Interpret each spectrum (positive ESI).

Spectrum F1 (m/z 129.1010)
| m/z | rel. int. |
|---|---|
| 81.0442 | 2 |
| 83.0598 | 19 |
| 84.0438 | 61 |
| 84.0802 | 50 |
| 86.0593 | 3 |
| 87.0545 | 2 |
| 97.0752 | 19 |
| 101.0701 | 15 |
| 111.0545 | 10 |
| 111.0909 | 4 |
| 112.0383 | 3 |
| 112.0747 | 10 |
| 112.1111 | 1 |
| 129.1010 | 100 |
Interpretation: The ion is C6H13N2O+. Likely class: Carboxylic acids and derivatives. It comes off at 0.4 min.
Peak assignments: 83.0598 = C4H7N2+ loss of C2H6O; 84.0438 = C4H6NO+ loss of C2H7N; 84.0802 = C5H10N+ loss of CH3NO; 86.0593 = C4H8NO+ loss of C2H5N; 87.0545 = C3H7N2O+ loss of C3H6; 97.0752 = C5H9N2+ loss of CH4O; 101.0701 = C4H9N2O+ loss of C2H4; 111.0909 = C6H11N2+ loss of H2O; 112.0747 = C6H10NO+ loss of NH3; 129.1010 = C6H13N2O+ (precursor)

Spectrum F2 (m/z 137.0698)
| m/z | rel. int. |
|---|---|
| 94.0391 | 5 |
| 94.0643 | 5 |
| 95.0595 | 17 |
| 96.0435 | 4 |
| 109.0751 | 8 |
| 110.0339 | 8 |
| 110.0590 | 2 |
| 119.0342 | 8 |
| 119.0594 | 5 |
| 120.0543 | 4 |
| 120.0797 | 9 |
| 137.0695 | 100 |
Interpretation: The ion is C7H9N2O+. It comes off at 0.4 min.
Peak assignments: 94.0643 = C6H8N+ loss of HNCO; 95.0595 = C5H7N2+ loss of C2H2O; 96.0435 = C5H6NO+ loss of C2H3N; 109.0751 = C6H9N2+ loss of CO; 110.0590 = C6H8NO+ loss of HCN; 119.0594 = C7H7N2+ loss of H2O; 137.0695 = C7H9N2O+ (precursor)

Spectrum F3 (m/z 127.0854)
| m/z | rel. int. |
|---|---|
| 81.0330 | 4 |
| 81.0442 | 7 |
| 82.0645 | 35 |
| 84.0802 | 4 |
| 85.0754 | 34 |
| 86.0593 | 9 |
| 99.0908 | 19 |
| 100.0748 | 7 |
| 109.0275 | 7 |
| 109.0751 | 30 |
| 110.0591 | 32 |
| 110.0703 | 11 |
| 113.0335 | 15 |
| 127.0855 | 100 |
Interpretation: The ion is C6H11N2O+. May be an in-source fragment. It comes off at 0.4 min.
Peak assignments: 81.0330 = C5H5O+ loss of CH6N2; 81.0442 = C4H5N2+ loss of C2H6O; 82.0645 = C5H8N+ loss of CH3NO; 84.0802 = C5H10N+ loss of HNCO; 85.0754 = C4H9N2+ loss of C2H2O; 86.0593 = C4H8NO+ loss of C2H3N; 99.0908 = C5H11N2+ loss of CO; 100.0748 = C5H10NO+ loss of HCN; 109.0751 = C6H9N2+ loss of H2O; 110.0591 = C6H8NO+ loss of NH3; 127.0855 = C6H11N2O+ (precursor)

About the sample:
Source: Homo sapiens
MS platform: Q Exactive
Method: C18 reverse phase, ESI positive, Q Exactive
Clinical group: no disease reported
Extract: methanol-water (1:1)
Material: tooth powder
Dataset: phase2 1000 teeth
Tags: Teeth, Stains
